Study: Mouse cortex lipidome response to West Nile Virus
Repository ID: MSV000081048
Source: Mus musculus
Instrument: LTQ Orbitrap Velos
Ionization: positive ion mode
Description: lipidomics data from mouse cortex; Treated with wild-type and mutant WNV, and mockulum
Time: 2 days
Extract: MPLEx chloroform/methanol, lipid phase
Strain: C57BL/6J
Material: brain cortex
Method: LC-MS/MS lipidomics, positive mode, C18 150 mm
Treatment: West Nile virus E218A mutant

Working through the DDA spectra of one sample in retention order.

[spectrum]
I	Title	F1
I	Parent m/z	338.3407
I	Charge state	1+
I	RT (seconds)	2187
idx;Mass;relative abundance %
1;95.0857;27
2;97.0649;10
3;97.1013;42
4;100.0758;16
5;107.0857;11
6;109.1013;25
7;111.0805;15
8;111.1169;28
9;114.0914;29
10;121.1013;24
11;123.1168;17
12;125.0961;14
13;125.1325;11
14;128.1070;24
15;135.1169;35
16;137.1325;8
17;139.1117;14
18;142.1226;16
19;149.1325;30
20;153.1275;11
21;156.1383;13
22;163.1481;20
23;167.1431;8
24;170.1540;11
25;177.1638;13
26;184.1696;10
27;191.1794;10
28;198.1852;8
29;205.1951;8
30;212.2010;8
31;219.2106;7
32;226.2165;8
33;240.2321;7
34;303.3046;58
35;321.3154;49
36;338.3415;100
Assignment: Likely formula C22H43NO ([M+H]+, ion C22H44NO+). Likely class: Fatty Acyls.
Fragment ions: 338.3415 C22H44NO+ (precursor); 321.3154 C22H41O+ (NH3 lost); 303.3046 C22H39+ (H2O + NH3 lost); 240.2321 C15H30NO+ (C7H14 lost); 226.2165 C14H28NO+; 212.2010 C13H26NO+; 198.1852 C12H24NO+; 184.1696 C11H22NO+; 177.1638 C13H21+; 170.1540 C10H20NO+; 167.1431 C11H19O+; 163.1481 C12H19+; 156.1383 C9H18NO+; 153.1275 C10H17O+; 149.1325 C11H17+; 142.1226 C8H16NO+; 139.1117 C9H15O+; 137.1325 C10H17+; 135.1169 C10H15+; 128.1070 C7H14NO+; 125.1325 C9H17+; 125.0961 C8H13O+; 123.1168 C9H15+; 121.1013 C9H13+; 114.0914 C6H12NO+; 111.1169 C8H15+; 111.0805 C7H11O+; 109.1013 C8H13+; 107.0857 C8H11+; 100.0758 C5H10NO+; 97.1013 C7H13+; 97.0649 C6H9O+; 95.0857 C7H11+

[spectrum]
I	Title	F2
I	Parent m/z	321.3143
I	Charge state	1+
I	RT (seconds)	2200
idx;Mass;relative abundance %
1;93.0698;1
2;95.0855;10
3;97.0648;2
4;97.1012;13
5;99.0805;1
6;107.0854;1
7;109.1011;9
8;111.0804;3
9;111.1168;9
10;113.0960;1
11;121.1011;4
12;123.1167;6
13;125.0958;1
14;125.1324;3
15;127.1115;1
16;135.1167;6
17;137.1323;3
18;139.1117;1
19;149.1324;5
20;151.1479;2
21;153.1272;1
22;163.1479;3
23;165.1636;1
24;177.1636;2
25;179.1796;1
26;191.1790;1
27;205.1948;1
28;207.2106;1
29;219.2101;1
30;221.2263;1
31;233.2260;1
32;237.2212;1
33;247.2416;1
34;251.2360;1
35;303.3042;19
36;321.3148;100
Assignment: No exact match. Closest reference: Lactobacillic acid, CCCCCCC1CC1CCCCCCCCCC(=O)O ([M+H-H2O]+ 279.2682), shifted by +42.0470 (+C3H6). Ion formula C22H41O+.
Fragment ions: 321.3148 C22H41O+ (precursor); 303.3042 C22H39+ (H2O lost); 251.2360 C17H31O+ (C5H10 lost); 247.2416 C18H31+ (C4H10O lost); 237.2212 C16H29O+ (C6H12 lost); 233.2260 C17H29+ (C5H12O lost); 221.2263 C16H29+; 219.2101 C16H27+; 207.2106 C15H27+; 205.1948 C15H25+; 191.1790 C14H23+; 179.1796 C13H23+; 177.1636 C13H21+; 165.1636 C12H21+; 163.1479 C12H19+; 153.1272 C10H17O+; 151.1479 C11H19+; 149.1324 C11H17+; 139.1117 C9H15O+; 137.1323 C10H17+; 135.1167 C10H15+; 125.1324 C9H17+; 125.0958 C8H13O+; 123.1167 C9H15+; 121.1011 C9H13+; 113.0960 C7H13O+; 111.1168 C8H15+; 111.0804 C7H11O+; 109.1011 C8H13+; 107.0854 C8H11+; 99.0805 C6H11O+; 97.1012 C7H13+; 97.0648 C6H9O+; 95.0855 C7H11+; 93.0698 C7H9+

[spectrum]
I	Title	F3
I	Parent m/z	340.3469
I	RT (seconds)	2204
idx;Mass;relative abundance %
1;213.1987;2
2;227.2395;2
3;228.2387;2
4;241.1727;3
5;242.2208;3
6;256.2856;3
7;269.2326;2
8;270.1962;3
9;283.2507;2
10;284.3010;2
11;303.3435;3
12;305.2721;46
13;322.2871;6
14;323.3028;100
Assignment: Unassigned.

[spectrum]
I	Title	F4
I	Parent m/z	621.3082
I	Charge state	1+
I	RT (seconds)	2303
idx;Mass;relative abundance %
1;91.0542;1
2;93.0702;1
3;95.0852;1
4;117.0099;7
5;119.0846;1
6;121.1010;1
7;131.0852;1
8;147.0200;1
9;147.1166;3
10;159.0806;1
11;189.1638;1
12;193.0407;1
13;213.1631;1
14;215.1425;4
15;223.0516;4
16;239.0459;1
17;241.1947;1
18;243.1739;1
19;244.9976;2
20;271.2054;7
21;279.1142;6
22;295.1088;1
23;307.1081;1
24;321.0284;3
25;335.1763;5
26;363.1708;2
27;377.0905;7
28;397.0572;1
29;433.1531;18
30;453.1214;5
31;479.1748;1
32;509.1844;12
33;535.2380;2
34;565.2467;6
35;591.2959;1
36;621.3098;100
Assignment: Likely formula C33H50O7P2 ([M+H]+, ion C33H51O7P2+). Likely class: Benzene and substituted derivatives.
Structure candidates for C33H50O7P2 [M+H]+, most likely first: CC(C)(C)c1ccc(OP2OCC3(CO2)COP(=O)(Oc2ccc(C(C)(C)C)cc2C(C)(C)C)OC3)c(C(C)(C)C)c1 0.30; CC(C)(C)c1ccc(OP2(=O)OCC3(CO2)COP(=O)(c2ccc(C(C)(C)C)cc2C(C)(C)C)OC3)c(C(C)(C)C)c1 (in silico) 0.04; none of these 0.66
Fragment ions: 621.3098 C33H51O7P2+ (precursor); 565.2467 C29H43O7P2+ (C4H8 lost); 535.2380 C28H41O6P2+ (C5H10O lost); 509.1844 C25H35O7P2+; 479.1748 C24H33O6P2+; 453.1214 C21H27O7P2+; 433.1531 C19H31O7P2+; 377.0905 C15H23O7P2+; 335.1763 C19H28O3P+; 321.0284 C11H15O7P2+; 307.1081 C16H20O4P+; 295.1088 C15H20O4P+; 279.1142 C15H20O3P+; 271.2054 C19H27O+; 244.9976 C5H11O7P2+; 243.1739 C17H23O+; 241.1947 C18H25+; 239.0459 C11H12O4P+; 223.0516 C11H12O3P+; 215.1425 C15H19O+; 213.1631 C16H21+; 189.1638 C14H21+; 159.0806 C11H11O+; 147.1166 C11H15+; 121.1010 C9H13+; 91.0542 C7H7+

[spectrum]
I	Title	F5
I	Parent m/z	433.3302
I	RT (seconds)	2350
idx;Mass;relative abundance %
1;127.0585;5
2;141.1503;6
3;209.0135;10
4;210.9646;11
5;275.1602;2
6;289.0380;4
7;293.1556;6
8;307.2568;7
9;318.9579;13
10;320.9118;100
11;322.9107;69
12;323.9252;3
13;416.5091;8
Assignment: No confident match or formula.

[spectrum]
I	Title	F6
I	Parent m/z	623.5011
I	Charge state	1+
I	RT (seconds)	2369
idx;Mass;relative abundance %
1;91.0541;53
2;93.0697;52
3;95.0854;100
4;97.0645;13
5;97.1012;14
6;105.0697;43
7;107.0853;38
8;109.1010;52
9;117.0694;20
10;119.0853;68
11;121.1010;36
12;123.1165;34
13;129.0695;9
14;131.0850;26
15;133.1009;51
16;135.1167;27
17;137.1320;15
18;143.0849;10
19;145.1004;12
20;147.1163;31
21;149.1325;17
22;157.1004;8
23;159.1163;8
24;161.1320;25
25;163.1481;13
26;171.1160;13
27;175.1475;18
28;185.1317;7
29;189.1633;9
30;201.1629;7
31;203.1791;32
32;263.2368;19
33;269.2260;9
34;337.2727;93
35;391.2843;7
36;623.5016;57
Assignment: Likely formula C41H68O5 ([M+H-H2O]+, ion C41H67O4+). Likely class: Glycerolipids.
Fragment ions: 623.5016 C41H67O4+ (precursor); 391.2843 C24H39O4+; 337.2727 C21H37O3+; 269.2260 C20H29+; 263.2368 C18H31O+; 203.1791 C15H23+; 201.1629 C15H21+; 189.1633 C14H21+; 185.1317 C14H17+; 175.1475 C13H19+; 171.1160 C13H15+; 163.1481 C12H19+; 161.1320 C12H17+; 159.1163 C12H15+; 157.1004 C12H13+; 149.1325 C11H17+; 147.1163 C11H15+; 145.1004 C11H13+; 143.0849 C11H11+; 137.1320 C10H17+; 135.1167 C10H15+; 133.1009 C10H13+; 131.0850 C10H11+; 129.0695 C10H9+; 123.1165 C9H15+; 121.1010 C9H13+; 119.0853 C9H11+; 117.0694 C9H9+; 109.1010 C8H13+; 107.0853 C8H11+; 105.0697 C8H9+; 97.1012 C7H13+; 97.0645 C6H9O+; 95.0854 C7H11+; 93.0697 C7H9+; 91.0541 C7H7+

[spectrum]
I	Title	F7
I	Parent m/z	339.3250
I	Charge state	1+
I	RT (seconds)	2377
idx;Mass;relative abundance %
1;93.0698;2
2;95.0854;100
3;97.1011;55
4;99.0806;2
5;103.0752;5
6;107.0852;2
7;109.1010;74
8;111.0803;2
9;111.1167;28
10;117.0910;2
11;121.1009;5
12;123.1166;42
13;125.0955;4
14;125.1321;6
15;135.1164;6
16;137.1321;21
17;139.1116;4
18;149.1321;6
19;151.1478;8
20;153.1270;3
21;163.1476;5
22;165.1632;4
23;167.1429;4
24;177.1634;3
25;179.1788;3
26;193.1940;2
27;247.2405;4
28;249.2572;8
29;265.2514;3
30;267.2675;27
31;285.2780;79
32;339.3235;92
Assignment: Composition C22H43O2+; not identified further.
Fragment ions: 339.3235 C22H43O2+ (precursor); 285.2780 C18H37O2+ (C4H6 lost); 267.2675 C18H35O+ (C4H8O lost); 249.2572 C18H33+ (C4H10O2 lost); 165.1632 C12H21+; 163.1476 C12H19+; 151.1478 C11H19+; 149.1321 C11H17+; 139.1116 C9H15O+; 137.1321 C10H17+; 135.1164 C10H15+; 125.1321 C9H17+; 123.1166 C9H15+; 121.1009 C9H13+; 111.1167 C8H15+; 109.1010 C8H13+; 103.0752 C5H11O2+; 97.1011 C7H13+; 95.0854 C7H11+

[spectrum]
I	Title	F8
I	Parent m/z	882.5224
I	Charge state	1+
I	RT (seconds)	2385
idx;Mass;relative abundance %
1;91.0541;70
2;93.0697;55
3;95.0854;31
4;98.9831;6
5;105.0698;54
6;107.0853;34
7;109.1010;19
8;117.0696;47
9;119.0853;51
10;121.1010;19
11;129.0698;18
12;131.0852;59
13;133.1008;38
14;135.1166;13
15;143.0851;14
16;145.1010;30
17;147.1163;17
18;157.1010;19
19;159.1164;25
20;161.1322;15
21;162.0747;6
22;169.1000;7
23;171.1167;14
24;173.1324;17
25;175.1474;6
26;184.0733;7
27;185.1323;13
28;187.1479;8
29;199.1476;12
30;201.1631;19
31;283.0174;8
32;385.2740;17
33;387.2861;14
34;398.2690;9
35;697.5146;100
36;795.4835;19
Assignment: phosphatidylserine; PS 44:11; C50H76NO10P; [M+H]+.
Fragment ions: 398.2690 C25H36NO3+; 385.2740 C25H37O3+; 201.1631 C15H21+; 199.1476 C15H19+; 187.1479 C14H19+; 185.1323 C14H17+; 175.1474 C13H19+; 173.1324 C13H17+; 171.1167 C13H15+; 169.1000 C13H13+; 161.1322 C12H17+; 159.1164 C12H15+; 157.1010 C12H13+; 147.1163 C11H15+; 145.1010 C11H13+; 143.0851 C11H11+; 135.1166 C10H15+; 133.1008 C10H13+; 131.0852 C10H11+; 129.0698 C10H9+; 121.1010 C9H13+; 119.0853 C9H11+; 117.0696 C9H9+; 109.1010 C8H13+; 107.0853 C8H11+; 105.0698 C8H9+; 98.9831 H4O4P+; 95.0854 C7H11+; 93.0697 C7H9+; 91.0541 C7H7+

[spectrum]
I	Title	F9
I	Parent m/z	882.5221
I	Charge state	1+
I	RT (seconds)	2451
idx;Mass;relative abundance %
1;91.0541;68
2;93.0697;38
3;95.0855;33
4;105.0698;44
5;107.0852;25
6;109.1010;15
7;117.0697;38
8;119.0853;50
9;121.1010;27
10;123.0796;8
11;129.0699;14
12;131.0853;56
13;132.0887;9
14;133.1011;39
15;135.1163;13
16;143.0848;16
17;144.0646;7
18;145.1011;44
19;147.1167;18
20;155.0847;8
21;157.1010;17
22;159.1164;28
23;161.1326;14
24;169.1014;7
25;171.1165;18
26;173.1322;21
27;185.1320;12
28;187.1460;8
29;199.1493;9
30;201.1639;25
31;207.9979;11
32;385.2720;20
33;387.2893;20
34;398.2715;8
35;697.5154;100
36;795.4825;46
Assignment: PS 44:11, C50H76NO10P, [M+H]+; phosphatidylserine by its class-specific fragments.
Fragment ions: 387.2893 C25H39O3+; 201.1639 C15H21+; 185.1320 C14H17+; 173.1322 C13H17+; 171.1165 C13H15+; 169.1014 C13H13+; 161.1326 C12H17+; 159.1164 C12H15+; 157.1010 C12H13+; 155.0847 C12H11+; 147.1167 C11H15+; 145.1011 C11H13+; 144.0646 C6H10NO3+; 143.0848 C11H11+; 135.1163 C10H15+; 133.1011 C10H13+; 131.0853 C10H11+; 129.0699 C10H9+; 123.0796 C8H11O+; 121.1010 C9H13+; 119.0853 C9H11+; 117.0697 C9H9+; 109.1010 C8H13+; 107.0852 C8H11+; 105.0698 C8H9+; 95.0855 C7H11+; 93.0697 C7H9+; 91.0541 C7H7+

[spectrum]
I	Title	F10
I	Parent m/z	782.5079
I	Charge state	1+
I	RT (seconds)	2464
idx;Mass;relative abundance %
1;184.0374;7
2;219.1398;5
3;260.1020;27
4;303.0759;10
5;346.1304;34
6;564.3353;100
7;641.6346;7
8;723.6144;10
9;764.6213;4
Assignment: Not annotated.

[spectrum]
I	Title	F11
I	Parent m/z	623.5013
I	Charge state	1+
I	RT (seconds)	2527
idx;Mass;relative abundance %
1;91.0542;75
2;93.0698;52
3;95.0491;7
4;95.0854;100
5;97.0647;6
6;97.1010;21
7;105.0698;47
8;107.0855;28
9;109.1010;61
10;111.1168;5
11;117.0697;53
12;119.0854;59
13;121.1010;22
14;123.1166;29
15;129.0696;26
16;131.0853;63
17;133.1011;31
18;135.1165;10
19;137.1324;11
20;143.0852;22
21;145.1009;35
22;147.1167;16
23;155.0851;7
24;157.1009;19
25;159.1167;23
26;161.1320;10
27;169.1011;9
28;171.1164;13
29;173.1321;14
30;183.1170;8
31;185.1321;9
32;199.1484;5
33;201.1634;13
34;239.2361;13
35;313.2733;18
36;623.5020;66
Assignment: Likely formula C41H68O5 ([M+H-H2O]+, ion C41H67O4+). Likely class: Glycerolipids.
Fragment ions: 623.5020 C41H67O4+ (precursor); 313.2733 C19H37O3+; 239.2361 C16H31O+; 201.1634 C15H21+; 199.1484 C15H19+; 185.1321 C14H17+; 183.1170 C14H15+; 173.1321 C13H17+; 171.1164 C13H15+; 169.1011 C13H13+; 161.1320 C12H17+; 159.1167 C12H15+; 157.1009 C12H13+; 155.0851 C12H11+; 147.1167 C11H15+; 145.1009 C11H13+; 143.0852 C11H11+; 137.1324 C10H17+; 135.1165 C10H15+; 133.1011 C10H13+; 131.0853 C10H11+; 129.0696 C10H9+; 123.1166 C9H15+; 121.1010 C9H13+; 119.0854 C9H11+; 117.0697 C9H9+; 111.1168 C8H15+; 109.1010 C8H13+; 107.0855 C8H11+; 105.0698 C8H9+; 97.1010 C7H13+; 97.0647 C6H9O+; 95.0854 C7H11+; 95.0491 C6H7O+; 93.0698 C7H9+; 91.0542 C7H7+

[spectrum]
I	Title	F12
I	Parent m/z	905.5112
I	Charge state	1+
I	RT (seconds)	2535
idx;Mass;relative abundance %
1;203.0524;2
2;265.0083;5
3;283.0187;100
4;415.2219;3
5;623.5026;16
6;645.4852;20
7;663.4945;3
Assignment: Lipid PI 38:6 (C47H79O13P, [M+Na]+); chains and positions are not fixed.
Fragment ions: 283.0187 C6H13NaO9P+; 265.0083 C6H11NaO8P+

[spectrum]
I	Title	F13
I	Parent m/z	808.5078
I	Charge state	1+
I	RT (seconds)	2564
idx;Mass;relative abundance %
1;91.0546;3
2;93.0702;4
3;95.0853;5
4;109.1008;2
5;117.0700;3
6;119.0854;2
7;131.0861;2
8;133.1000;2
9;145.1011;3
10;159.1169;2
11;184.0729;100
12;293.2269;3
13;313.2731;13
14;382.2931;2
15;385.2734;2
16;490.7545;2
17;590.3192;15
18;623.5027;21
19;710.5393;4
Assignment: Likely formula C44H74NO10P ([M+H]+, ion C44H75NO10P+). Likely class: Glycerophospholipids.
Fragment ions: 590.3192 C29H51O10P+•; 313.2731 C19H37O3+; 184.0729 C5H15NO4P+; 95.0853 C7H11+; 93.0702 C7H9+

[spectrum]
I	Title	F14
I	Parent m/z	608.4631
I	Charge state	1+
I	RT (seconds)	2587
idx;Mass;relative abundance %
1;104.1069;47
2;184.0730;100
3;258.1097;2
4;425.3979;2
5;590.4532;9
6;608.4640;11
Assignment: Fragments are those of a lysophosphatidylcholine. Mass fits LPC 24:0, C32H66NO7P, as [M+H]+.
Fragment ions: 608.4640 C32H67NO7P+ (precursor); 590.4532 C32H65NO6P+ (H2O lost); 184.0730 C5H15NO4P+; 104.1069 C5H14NO+

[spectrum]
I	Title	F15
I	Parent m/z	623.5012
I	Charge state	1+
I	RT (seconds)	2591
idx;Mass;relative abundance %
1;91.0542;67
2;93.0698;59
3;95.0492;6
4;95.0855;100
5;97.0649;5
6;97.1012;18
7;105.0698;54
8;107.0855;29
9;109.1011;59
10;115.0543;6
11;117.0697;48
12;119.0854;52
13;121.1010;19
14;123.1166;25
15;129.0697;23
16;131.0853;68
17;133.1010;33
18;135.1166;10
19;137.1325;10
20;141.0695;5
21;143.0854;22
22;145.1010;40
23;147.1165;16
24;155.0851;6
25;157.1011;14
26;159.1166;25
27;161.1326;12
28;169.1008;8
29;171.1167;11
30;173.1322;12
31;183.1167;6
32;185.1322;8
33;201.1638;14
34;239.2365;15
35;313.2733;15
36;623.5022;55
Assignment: Likely formula C41H68O5 ([M+H-H2O]+, ion C41H67O4+). Likely class: Glycerolipids.
Fragment ions: 623.5022 C41H67O4+ (precursor); 313.2733 C19H37O3+; 239.2365 C16H31O+; 201.1638 C15H21+; 185.1322 C14H17+; 183.1167 C14H15+; 173.1322 C13H17+; 171.1167 C13H15+; 169.1008 C13H13+; 161.1326 C12H17+; 159.1166 C12H15+; 157.1011 C12H13+; 155.0851 C12H11+; 147.1165 C11H15+; 145.1010 C11H13+; 143.0854 C11H11+; 141.0695 C11H9+; 137.1325 C10H17+; 135.1166 C10H15+; 133.1010 C10H13+; 131.0853 C10H11+; 129.0697 C10H9+; 123.1166 C9H15+; 121.1010 C9H13+; 119.0854 C9H11+; 117.0697 C9H9+; 115.0543 C9H7+; 109.1011 C8H13+; 107.0855 C8H11+; 105.0698 C8H9+; 97.1012 C7H13+; 97.0649 C6H9O+; 95.0855 C7H11+; 95.0492 C6H7O+; 93.0698 C7H9+; 91.0542 C7H7+

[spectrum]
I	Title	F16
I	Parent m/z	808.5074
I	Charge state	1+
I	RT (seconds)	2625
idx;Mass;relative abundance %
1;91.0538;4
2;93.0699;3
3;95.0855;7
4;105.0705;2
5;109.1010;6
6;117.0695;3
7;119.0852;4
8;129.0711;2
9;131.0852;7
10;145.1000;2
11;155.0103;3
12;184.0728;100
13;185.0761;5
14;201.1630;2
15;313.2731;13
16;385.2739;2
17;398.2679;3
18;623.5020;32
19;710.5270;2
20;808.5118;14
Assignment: PS 38:6, C44H74NO10P, [M+H]+; phosphatidylserine by its class-specific fragments.
Fragment ions: 808.5118 C44H75NO10P+ (precursor); 313.2731 C19H37O3+; 131.0852 C10H11+; 119.0852 C9H11+; 109.1010 C8H13+; 95.0855 C7H11+; 91.0538 C7H7+

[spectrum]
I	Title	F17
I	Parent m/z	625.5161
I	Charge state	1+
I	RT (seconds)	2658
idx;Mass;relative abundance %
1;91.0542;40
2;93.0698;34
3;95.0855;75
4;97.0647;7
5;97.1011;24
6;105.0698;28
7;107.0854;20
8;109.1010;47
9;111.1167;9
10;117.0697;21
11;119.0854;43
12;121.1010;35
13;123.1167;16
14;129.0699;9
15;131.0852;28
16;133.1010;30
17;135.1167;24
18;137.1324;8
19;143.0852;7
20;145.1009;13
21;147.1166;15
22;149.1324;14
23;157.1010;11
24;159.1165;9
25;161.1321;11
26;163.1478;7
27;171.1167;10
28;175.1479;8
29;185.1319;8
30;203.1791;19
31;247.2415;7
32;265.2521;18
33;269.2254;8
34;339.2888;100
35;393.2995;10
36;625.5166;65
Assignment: Likely formula C41H70O5 ([M+H-H2O]+, ion C41H69O4+). Likely class: Glycerolipids.
Fragment ions: 625.5166 C41H69O4+ (precursor); 393.2995 C24H41O4+; 339.2888 C21H39O3+; 269.2254 C20H29+; 265.2521 C18H33O+; 247.2415 C18H31+; 203.1791 C15H23+; 185.1319 C14H17+; 175.1479 C13H19+; 171.1167 C13H15+; 163.1478 C12H19+; 161.1321 C12H17+; 159.1165 C12H15+; 157.1010 C12H13+; 149.1324 C11H17+; 147.1166 C11H15+; 145.1009 C11H13+; 143.0852 C11H11+; 137.1324 C10H17+; 135.1167 C10H15+; 133.1010 C10H13+; 131.0852 C10H11+; 129.0699 C10H9+; 123.1167 C9H15+; 121.1010 C9H13+; 119.0854 C9H11+; 117.0697 C9H9+; 111.1167 C8H15+; 109.1010 C8H13+; 107.0854 C8H11+; 105.0698 C8H9+; 97.1011 C7H13+; 97.0647 C6H9O+; 95.0855 C7H11+; 93.0698 C7H9+; 91.0542 C7H7+

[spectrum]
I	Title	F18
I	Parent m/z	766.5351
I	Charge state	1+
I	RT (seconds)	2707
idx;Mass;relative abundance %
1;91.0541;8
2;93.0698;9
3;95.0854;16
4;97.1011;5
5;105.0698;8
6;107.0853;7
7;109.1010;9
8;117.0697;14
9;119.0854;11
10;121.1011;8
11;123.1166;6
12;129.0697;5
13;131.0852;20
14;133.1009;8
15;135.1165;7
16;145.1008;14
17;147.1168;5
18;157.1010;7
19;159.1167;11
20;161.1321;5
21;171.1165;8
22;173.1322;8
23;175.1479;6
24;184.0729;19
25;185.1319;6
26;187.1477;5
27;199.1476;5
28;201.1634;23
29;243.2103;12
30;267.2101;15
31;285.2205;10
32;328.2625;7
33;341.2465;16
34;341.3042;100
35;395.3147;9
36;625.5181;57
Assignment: Composition C43H77NO8P+; not identified further. Likely class: Glycerophospholipids.
Fragment ions: 625.5181 C41H69O4+; 395.3147 C24H43O4+; 341.3042 C21H41O3+; 341.2465 C23H33O2+; 328.2625 C22H34NO+; 285.2205 C20H29O+; 267.2101 C20H27+; 243.2103 C18H27+; 201.1634 C15H21+; 199.1476 C15H19+; 187.1477 C14H19+; 185.1319 C14H17+; 184.0729 C5H15NO4P+; 175.1479 C13H19+; 173.1322 C13H17+; 171.1165 C13H15+; 161.1321 C12H17+; 159.1167 C12H15+; 157.1010 C12H13+; 147.1168 C11H15+; 145.1008 C11H13+; 135.1165 C10H15+; 133.1009 C10H13+; 131.0852 C10H11+; 129.0697 C10H9+; 123.1166 C9H15+; 121.1011 C9H13+; 119.0854 C9H11+; 117.0697 C9H9+; 109.1010 C8H13+; 107.0853 C8H11+; 105.0698 C8H9+; 97.1011 C7H13+; 95.0854 C7H11+; 93.0698 C7H9+; 91.0541 C7H7+
